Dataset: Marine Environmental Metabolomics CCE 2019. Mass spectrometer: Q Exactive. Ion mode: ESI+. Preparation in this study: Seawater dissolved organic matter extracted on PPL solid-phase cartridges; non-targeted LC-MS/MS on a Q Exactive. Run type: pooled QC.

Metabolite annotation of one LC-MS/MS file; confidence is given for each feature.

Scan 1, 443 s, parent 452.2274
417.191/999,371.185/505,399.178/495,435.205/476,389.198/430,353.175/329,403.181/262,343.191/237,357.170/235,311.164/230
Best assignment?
C23H34NO8+; most likely C23H30O8 as [M+NH4]+. No structure assigned. Confidence 0.95.
Annotated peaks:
- m/z 311.164 C20H23O3+
- m/z 343.191 C21H27O4+
- m/z 357.170 C21H25O5+
- m/z 389.198 C22H29O6+
- m/z 417.191 C23H29O7+

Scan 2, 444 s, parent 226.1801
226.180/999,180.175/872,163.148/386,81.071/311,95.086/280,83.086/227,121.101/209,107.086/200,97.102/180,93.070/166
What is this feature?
Ion formula C13H24NO2+; adduct and structure open. Confidence 1.00.
Annotated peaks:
- m/z 81.071 C6H9+
- m/z 83.086 C6H11+
- m/z 93.070 C7H9+
- m/z 95.086 C7H11+
- m/z 97.102 C7H13+
- m/z 107.086 C8H11+
- m/z 121.101 C9H13+
- m/z 163.148 C12H19+
- m/z 180.175 C12H22N+
- m/z 226.180 C13H24NO2+ precursor
Structure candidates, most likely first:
- 13-amino-13-oxotridecanoic acid, NC(=O)CCCCCCCCCCCC(=O)O as [M+H-H2O]+ (in silico) (9%)
- azacyclotetradecane-2,14-dione, O=C1CCCCCCCCCCCC(=O)N1 as [M+H]+ (3%)
- 12-(methylamino)-12-oxododecanoic acid, CNC(=O)CCCCCCCCCCC(=O)O as [M+H-H2O]+ (3%)
- none of these (85%)

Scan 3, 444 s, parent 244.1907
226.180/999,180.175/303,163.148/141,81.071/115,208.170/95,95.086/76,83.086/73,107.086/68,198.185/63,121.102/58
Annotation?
C13H26NO3+; most likely C13H25NO3 as [M+H]+. No structure assigned. Confidence 0.98.
Annotated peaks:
- m/z 81.071 C6H9+
- m/z 83.086 C6H11+
- m/z 95.086 C7H11+
- m/z 107.086 C8H11+
- m/z 121.102 C9H13+
- m/z 163.148 C12H19+
- m/z 180.175 C12H22N+
- m/z 198.185 C12H24NO+
- m/z 208.170 C13H22NO+
- m/z 226.180 C13H24NO2+
Structure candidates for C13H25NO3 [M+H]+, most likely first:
- 13-amino-13-oxotridecanoic acid, NC(=O)CCCCCCCCCCCC(=O)O (in silico) (21%)
- none of these (79%)

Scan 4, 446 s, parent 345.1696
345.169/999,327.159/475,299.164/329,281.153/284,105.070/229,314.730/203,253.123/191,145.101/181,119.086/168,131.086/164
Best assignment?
Ion formula C20H25O5+; adduct and structure open. Confidence 1.00.
Annotated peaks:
- m/z 105.070 C8H9+
- m/z 119.086 C9H11+
- m/z 131.086 C10H11+
- m/z 253.123 C17H17O2+
- m/z 299.164 C19H23O3+
- m/z 327.159 C20H23O4+
- m/z 345.169 C20H25O5+ precursor

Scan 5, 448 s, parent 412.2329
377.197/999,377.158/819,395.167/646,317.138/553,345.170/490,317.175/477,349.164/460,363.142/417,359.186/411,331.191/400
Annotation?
C21H34NO7+; most likely C21H30O7 as [M+NH4]+. No structure assigned. Confidence 0.96.
Annotated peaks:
- m/z 317.175 C19H25O4+
- m/z 331.191 C20H27O4+
- m/z 345.170 C20H25O5+
- m/z 359.186 C21H27O5+
- m/z 377.197 C21H29O6+

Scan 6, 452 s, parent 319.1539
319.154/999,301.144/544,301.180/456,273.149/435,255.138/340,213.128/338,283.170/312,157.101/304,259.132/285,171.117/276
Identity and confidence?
Ion formula C18H23O5+; adduct and structure open. Confidence 1.00.
Annotated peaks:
- m/z 157.101 C12H13+
- m/z 171.117 C13H15+
- m/z 213.128 C15H17O+
- m/z 255.138 C17H19O2+
- m/z 273.149 C17H21O3+
- m/z 301.144 C18H21O4+
- m/z 319.154 C18H23O5+ precursor

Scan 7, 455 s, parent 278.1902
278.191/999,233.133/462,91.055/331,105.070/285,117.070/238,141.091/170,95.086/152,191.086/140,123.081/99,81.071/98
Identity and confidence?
Ion formula C20H24N+; adduct and structure open. Confidence 1.00.
Annotated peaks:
- m/z 81.071 C6H9+
- m/z 91.055 C7H7+
- m/z 95.086 C7H11+
- m/z 105.070 C8H9+
- m/z 117.070 C9H9+
- m/z 191.086 C15H11+
- m/z 233.133 C18H17+
- m/z 278.191 C20H24N+ precursor

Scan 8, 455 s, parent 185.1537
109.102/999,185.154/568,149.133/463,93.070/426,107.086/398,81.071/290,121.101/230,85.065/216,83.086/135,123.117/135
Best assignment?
C11H21O2+; most likely C11H20O2 as [M+H]+. No structure assigned. Confidence 0.91.
Annotated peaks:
- m/z 81.071 C6H9+
- m/z 83.086 C6H11+
- m/z 85.065 C5H9O+
- m/z 93.070 C7H9+
- m/z 107.086 C8H11+
- m/z 109.102 C8H13+
- m/z 121.101 C9H13+
- m/z 123.117 C9H15+
- m/z 149.133 C11H17+
- m/z 185.154 C11H21O2+ precursor

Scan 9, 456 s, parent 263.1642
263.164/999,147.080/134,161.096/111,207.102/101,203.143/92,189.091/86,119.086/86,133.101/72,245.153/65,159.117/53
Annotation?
Ion formula C16H23O3+; adduct and structure open. Confidence 1.00.
Annotated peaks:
- m/z 119.086 C9H11+
- m/z 147.080 C10H11O+
- m/z 159.117 C12H15+
- m/z 161.096 C11H13O+
- m/z 189.091 C12H13O2+
- m/z 203.143 C14H19O+
- m/z 207.102 C12H15O3+
- m/z 263.164 C16H23O3+ precursor

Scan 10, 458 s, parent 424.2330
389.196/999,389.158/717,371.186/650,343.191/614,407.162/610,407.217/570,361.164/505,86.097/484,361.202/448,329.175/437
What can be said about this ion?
Ion formula C22H34NO7+; adduct and structure open. Confidence 0.99.
Annotated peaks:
- m/z 329.175 C20H25O4+
- m/z 343.191 C21H27O4+
- m/z 361.202 C21H29O5+
- m/z 371.186 C22H27O5+
- m/z 389.196 C22H29O6+

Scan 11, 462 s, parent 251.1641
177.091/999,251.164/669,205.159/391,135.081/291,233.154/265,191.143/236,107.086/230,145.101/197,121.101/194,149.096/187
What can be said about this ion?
C15H23O3+; most likely C15H22O3 as [M+H]+. No structure assigned. Confidence 0.93.
Annotated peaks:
- m/z 107.086 C8H11+
- m/z 121.101 C9H13+
- m/z 135.081 C9H11O+
- m/z 149.096 C10H13O+
- m/z 177.091 C11H13O2+
- m/z 191.143 C13H19O+
- m/z 205.159 C14H21O+
- m/z 233.154 C15H21O2+
- m/z 251.164 C15H23O3+ precursor

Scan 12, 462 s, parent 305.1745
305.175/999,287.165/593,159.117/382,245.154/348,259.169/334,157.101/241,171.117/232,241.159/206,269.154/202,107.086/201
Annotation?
Ion formula C18H25O4+; adduct and structure open. Confidence 1.00.
Annotated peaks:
- m/z 107.086 C8H11+
- m/z 157.101 C12H13+
- m/z 159.117 C12H15+
- m/z 171.117 C13H15+
- m/z 241.159 C17H21O+
- m/z 245.154 C16H21O2+
- m/z 269.154 C18H21O2+
- m/z 287.165 C18H23O3+
- m/z 305.175 C18H25O4+ precursor

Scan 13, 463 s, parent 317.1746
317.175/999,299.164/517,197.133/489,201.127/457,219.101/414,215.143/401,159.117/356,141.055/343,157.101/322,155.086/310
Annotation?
Ion formula C19H25O4+; adduct and structure open. Confidence 1.00.
Annotated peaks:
- m/z 141.055 C7H9O3+
- m/z 155.086 C12H11+
- m/z 157.101 C12H13+
- m/z 159.117 C12H15+
- m/z 197.133 C15H17+
- m/z 201.127 C14H17O+
- m/z 215.143 C15H19O+
- m/z 219.101 C13H15O3+
- m/z 299.164 C19H23O3+
- m/z 317.175 C19H25O4+ precursor

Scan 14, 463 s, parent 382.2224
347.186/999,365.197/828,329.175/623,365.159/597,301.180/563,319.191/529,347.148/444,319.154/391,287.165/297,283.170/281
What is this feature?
C20H32NO6+; most likely C20H28O6 as [M+NH4]+. No structure assigned. Confidence 0.98.
Annotated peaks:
- m/z 283.170 C19H23O2+
- m/z 287.165 C18H23O3+
- m/z 301.180 C19H25O3+
- m/z 319.154 C18H23O5+
- m/z 319.191 C19H27O4+
- m/z 329.175 C20H25O4+
- m/z 347.186 C20H27O5+
- m/z 365.197 C20H29O6+

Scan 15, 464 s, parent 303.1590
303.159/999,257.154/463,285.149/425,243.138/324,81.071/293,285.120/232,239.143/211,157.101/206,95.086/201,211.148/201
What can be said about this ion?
Ion formula C18H23O4+; adduct and structure open. Confidence 1.00.
Annotated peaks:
- m/z 81.071 C6H9+
- m/z 95.086 C7H11+
- m/z 157.101 C12H13+
- m/z 211.148 C16H19+
- m/z 239.143 C17H19O+
- m/z 243.138 C16H19O2+
- m/z 257.154 C17H21O2+
- m/z 285.149 C18H21O3+
- m/z 303.159 C18H23O4+ precursor

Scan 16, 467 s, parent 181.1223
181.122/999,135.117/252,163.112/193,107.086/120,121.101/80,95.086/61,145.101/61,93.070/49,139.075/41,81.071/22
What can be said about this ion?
Putatively Dihydroactinidiolide (C11H16O2, [M+H]+): C1=C2C(C)(C)CCCC2(C)OC1=O.
Annotated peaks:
- m/z 81.071 C6H9+
- m/z 93.070 C7H9+
- m/z 95.086 C7H11+
- m/z 107.086 C8H11+
- m/z 121.101 C9H13+
- m/z 135.117 C10H15+
- m/z 139.075 C8H11O2+
- m/z 163.112 C11H15O+
- m/z 181.122 C11H17O2+ precursor

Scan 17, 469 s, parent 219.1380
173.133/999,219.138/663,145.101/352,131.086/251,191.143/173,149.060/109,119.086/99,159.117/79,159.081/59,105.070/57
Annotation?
Ion formula C14H19O2+; adduct and structure open. Confidence 1.00.
Annotated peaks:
- m/z 105.070 C8H9+
- m/z 119.086 C9H11+
- m/z 131.086 C10H11+
- m/z 149.060 C9H9O2+
- m/z 159.081 C11H11O+
- m/z 159.117 C12H15+
- m/z 173.133 C13H17+
- m/z 191.143 C13H19O+
- m/z 219.138 C14H19O2+ precursor

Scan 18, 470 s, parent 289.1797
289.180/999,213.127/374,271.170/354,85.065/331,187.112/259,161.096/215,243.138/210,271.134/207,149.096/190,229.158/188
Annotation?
Ion formula C18H25O3+; adduct and structure open. Confidence 1.00.
Annotated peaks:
- m/z 85.065 C5H9O+
- m/z 149.096 C10H13O+
- m/z 161.096 C11H13O+
- m/z 187.112 C13H15O+
- m/z 213.127 C15H17O+
- m/z 271.170 C18H23O2+
- m/z 289.180 C18H25O3+ precursor

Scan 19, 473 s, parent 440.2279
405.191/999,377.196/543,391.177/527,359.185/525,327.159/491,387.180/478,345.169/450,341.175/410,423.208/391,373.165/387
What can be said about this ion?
C22H34NO8+; most likely C22H30O8 as [M+NH4]+. No structure assigned. Confidence 0.96.
Annotated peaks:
- m/z 373.165 C21H25O6+
- m/z 391.177 C21H27O7+
- m/z 405.191 C22H29O7+

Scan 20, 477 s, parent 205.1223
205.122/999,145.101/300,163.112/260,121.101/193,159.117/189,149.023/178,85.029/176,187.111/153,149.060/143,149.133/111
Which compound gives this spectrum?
Ion formula C13H17O2+; adduct and structure open. Confidence 0.99.
Annotated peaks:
- m/z 85.029 C4H5O2+
- m/z 121.101 C9H13+
- m/z 149.060 C9H9O2+
- m/z 149.133 C11H17+
- m/z 159.117 C12H15+
- m/z 163.112 C11H15O+
- m/z 205.122 C13H17O2+ precursor

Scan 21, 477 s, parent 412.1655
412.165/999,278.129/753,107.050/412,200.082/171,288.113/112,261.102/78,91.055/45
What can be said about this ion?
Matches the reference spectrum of Coelenteramide. Formula C25H21N3O3, ion [M+H]+, structure OC(Cc1ccc(O)cc1)=Nc1ncc(-c2ccc(O)cc2)nc1Cc1ccccc1.
Annotated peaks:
- m/z 91.055 C7H7+ benzyl/tropylium
- m/z 107.050 C7H7O+ hydroxybenzyl
- m/z 200.082 C11H10N3O+
- m/z 412.165 C25H22N3O3+ precursor

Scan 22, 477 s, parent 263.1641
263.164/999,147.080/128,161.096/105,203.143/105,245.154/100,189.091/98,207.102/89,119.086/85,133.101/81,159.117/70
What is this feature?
Ion formula C16H23O3+; adduct and structure open. Confidence 1.00.
Annotated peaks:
- m/z 119.086 C9H11+
- m/z 147.080 C10H11O+
- m/z 159.117 C12H15+
- m/z 161.096 C11H13O+
- m/z 189.091 C12H13O2+
- m/z 203.143 C14H19O+
- m/z 207.102 C12H15O3+
- m/z 245.154 C16H21O2+
- m/z 263.164 C16H23O3+ precursor

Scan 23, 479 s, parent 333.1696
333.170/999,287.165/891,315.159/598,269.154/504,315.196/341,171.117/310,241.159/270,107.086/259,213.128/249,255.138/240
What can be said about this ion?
Ion formula C19H25O5+; adduct and structure open. Confidence 1.00.
Annotated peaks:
- m/z 107.086 C8H11+
- m/z 171.117 C13H15+
- m/z 213.128 C15H17O+
- m/z 241.159 C17H21O+
- m/z 255.138 C17H19O2+
- m/z 269.154 C18H21O2+
- m/z 287.165 C18H23O3+
- m/z 315.159 C19H23O4+
- m/z 333.170 C19H25O5+ precursor

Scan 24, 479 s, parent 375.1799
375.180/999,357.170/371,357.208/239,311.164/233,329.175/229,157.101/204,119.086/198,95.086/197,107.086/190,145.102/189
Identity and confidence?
Ion formula C21H27O6+; adduct and structure open. Confidence 1.00.
Annotated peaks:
- m/z 95.086 C7H11+
- m/z 107.086 C8H11+
- m/z 119.086 C9H11+
- m/z 157.101 C12H13+
- m/z 329.175 C20H25O4+
- m/z 357.170 C21H25O5+
- m/z 375.180 C21H27O6+ precursor

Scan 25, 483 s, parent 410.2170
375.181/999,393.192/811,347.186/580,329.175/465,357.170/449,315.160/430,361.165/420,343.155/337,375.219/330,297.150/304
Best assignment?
C21H32NO7+; most likely C21H28O7 as [M+NH4]+. No structure assigned. Confidence 0.94.
Annotated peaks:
- m/z 297.150 C19H21O3+
- m/z 315.160 C19H23O4+
- m/z 329.175 C20H25O4+
- m/z 343.155 C20H23O5+
- m/z 347.186 C20H27O5+
- m/z 357.170 C21H25O5+
- m/z 361.165 C20H25O6+
- m/z 375.181 C21H27O6+
- m/z 393.192 C21H29O7+

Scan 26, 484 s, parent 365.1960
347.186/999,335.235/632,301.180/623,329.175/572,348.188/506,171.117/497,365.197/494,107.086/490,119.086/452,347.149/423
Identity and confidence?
C20H29O6+; most likely C20H28O6 as [M+H]+. No structure assigned. Confidence 0.95.
Annotated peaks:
- m/z 107.086 C8H11+
- m/z 119.086 C9H11+
- m/z 171.117 C13H15+
- m/z 301.180 C19H25O3+
- m/z 329.175 C20H25O4+
- m/z 347.186 C20H27O5+
- m/z 365.197 C20H29O6+ precursor

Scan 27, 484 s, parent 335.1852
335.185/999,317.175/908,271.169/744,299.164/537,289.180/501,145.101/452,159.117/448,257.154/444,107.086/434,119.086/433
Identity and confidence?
Ion formula C19H27O5+; adduct and structure open. Confidence 1.00.
Annotated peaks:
- m/z 107.086 C8H11+
- m/z 119.086 C9H11+
- m/z 159.117 C12H15+
- m/z 257.154 C17H21O2+
- m/z 271.169 C18H23O2+
- m/z 299.164 C19H23O3+
- m/z 317.175 C19H25O4+
- m/z 335.185 C19H27O5+ precursor

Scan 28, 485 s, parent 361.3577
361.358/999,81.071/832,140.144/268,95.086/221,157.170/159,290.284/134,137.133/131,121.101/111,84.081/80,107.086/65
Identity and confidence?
C24H45N2+; most likely C24H44N2 as [M+H]+. No structure assigned. Confidence 0.95.
Annotated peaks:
- m/z 81.071 C6H9+
- m/z 84.081 C5H10N+
- m/z 95.086 C7H11+
- m/z 107.086 C8H11+
- m/z 121.101 C9H13+
- m/z 137.133 C10H17+
- m/z 140.144 C9H18N+
- m/z 157.170 C9H21N2+
- m/z 361.358 C24H45N2+ precursor
Structure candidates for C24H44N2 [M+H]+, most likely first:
- CC(C)=CCCC(C)=CCCC(C)=CCN(CC=C(C)C)CCCCN (in silico) (21%)
- none of these (79%)

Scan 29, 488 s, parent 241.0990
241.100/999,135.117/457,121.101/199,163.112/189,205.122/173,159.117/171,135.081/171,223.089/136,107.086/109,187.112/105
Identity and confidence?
Ion formula C13H18ClO2+; adduct and structure open. Confidence 0.99.
Annotated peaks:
- m/z 107.086 C8H11+
- m/z 121.101 C9H13+
- m/z 135.081 C9H11O+
- m/z 135.117 C10H15+
- m/z 159.117 C12H15+
- m/z 163.112 C11H15O+
- m/z 187.112 C13H15O+
- m/z 205.122 C13H17O2+
- m/z 223.089 C13H16ClO+
- m/z 241.100 C13H18ClO2+ precursor

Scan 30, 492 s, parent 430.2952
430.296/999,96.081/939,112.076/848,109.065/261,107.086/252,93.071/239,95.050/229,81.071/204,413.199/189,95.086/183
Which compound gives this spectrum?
Ion formula C26H40NO4+; adduct and structure open. Confidence 0.98.
Annotated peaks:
- m/z 81.071 C6H9+
- m/z 93.071 C7H9+
- m/z 95.050 C6H7O+
- m/z 95.086 C7H11+
- m/z 96.081 C6H10N+
- m/z 107.086 C8H11+
- m/z 109.065 C7H9O+
- m/z 112.076 C6H10NO+
- m/z 430.296 C26H40NO4+ precursor

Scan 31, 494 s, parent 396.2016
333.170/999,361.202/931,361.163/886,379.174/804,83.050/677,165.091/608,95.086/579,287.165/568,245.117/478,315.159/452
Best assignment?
C20H30NO7+; most likely C20H26O7 as [M+NH4]+. No structure assigned. Confidence 0.94.
Annotated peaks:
- m/z 83.050 C5H7O+
- m/z 95.086 C7H11+
- m/z 165.091 C10H13O2+
- m/z 245.117 C15H17O3+
- m/z 287.165 C18H23O3+
- m/z 333.170 C19H25O5+

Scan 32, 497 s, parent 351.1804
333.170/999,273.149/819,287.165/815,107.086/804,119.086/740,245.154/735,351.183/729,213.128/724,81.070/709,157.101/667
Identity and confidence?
Ion formula C19H27O6+; adduct and structure open. Confidence 1.00.
Annotated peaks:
- m/z 81.070 C6H9+
- m/z 107.086 C8H11+
- m/z 119.086 C9H11+
- m/z 157.101 C12H13+
- m/z 213.128 C15H17O+
- m/z 245.154 C16H21O2+
- m/z 273.149 C17H21O3+
- m/z 287.165 C18H23O3+
- m/z 333.170 C19H25O5+
- m/z 351.183 C19H27O6+ precursor

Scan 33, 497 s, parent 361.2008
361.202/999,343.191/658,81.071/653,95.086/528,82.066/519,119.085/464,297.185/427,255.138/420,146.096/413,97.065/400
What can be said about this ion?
Ion formula C21H29O5+; adduct and structure open. Confidence 1.00.
Annotated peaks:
- m/z 81.071 C6H9+
- m/z 95.086 C7H11+
- m/z 97.065 C6H9O+
- m/z 119.085 C9H11+
- m/z 255.138 C17H19O2+
- m/z 297.185 C20H25O2+
- m/z 343.191 C21H27O4+
- m/z 361.202 C21H29O5+ precursor
Structure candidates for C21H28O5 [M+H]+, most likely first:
- Cortisone, CC12CCC(=O)C=C1CCC1C2C(=O)CC2(C)C1CCC2(O)C(=O)CO (12%)
- none of these (88%)

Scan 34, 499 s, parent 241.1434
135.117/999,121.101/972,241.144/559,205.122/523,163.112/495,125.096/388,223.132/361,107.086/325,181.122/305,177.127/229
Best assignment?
C13H21O4+; most likely C13H20O4 as [M+H]+. No structure assigned. Confidence 0.96.
Annotated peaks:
- m/z 107.086 C8H11+
- m/z 121.101 C9H13+
- m/z 125.096 C8H13O+
- m/z 135.117 C10H15+
- m/z 163.112 C11H15O+
- m/z 177.127 C12H17O+
- m/z 181.122 C11H17O2+
- m/z 205.122 C13H17O2+
- m/z 241.144 C13H21O4+ precursor

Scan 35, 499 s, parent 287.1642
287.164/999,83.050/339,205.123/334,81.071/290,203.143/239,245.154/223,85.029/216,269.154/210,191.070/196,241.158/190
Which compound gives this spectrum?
Ion formula C18H23O3+; adduct and structure open. Confidence 0.99.
Annotated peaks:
- m/z 81.071 C6H9+
- m/z 83.050 C5H7O+
- m/z 85.029 C4H5O2+
- m/z 191.070 C11H11O3+
- m/z 203.143 C14H19O+
- m/z 205.123 C13H17O2+
- m/z 245.154 C16H21O2+
- m/z 269.154 C18H21O2+
- m/z 287.164 C18H23O3+ precursor

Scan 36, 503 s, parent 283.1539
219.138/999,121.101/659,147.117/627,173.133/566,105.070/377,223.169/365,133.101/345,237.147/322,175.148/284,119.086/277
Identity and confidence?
C15H23O5+; most likely C15H22O5 as [M+H]+. No structure assigned. Confidence 0.92.
Annotated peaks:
- m/z 105.070 C8H9+
- m/z 119.086 C9H11+
- m/z 121.101 C9H13+
- m/z 147.117 C11H15+
- m/z 173.133 C13H17+
- m/z 175.148 C13H19+
- m/z 219.138 C14H19O2+

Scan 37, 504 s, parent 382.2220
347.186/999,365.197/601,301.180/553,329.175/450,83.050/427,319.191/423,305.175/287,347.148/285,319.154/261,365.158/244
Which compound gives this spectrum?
C20H32NO6+; most likely C20H28O6 as [M+NH4]+. No structure assigned. Confidence 0.96.
Annotated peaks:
- m/z 83.050 C5H7O+
- m/z 305.175 C18H25O4+
- m/z 319.191 C19H27O4+
- m/z 347.186 C20H27O5+
- m/z 365.197 C20H29O6+

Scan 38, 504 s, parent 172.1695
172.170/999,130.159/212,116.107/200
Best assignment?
C10H22NO+; most likely C10H21NO as [M+H]+. No structure assigned. Confidence 0.95.
Annotated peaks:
- m/z 116.107 C6H14NO+
- m/z 130.159 C8H20N+
- m/z 172.170 C10H22NO+ precursor
Structure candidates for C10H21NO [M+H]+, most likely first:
- N,N-Dibutylacetamide, CCCCN(CCCC)C(C)=O (40%)
- N-ethyl-N-(3-methylpentyl)acetamide, CCC(C)CCN(CC)C(C)=O (3%)
- none of these (57%)
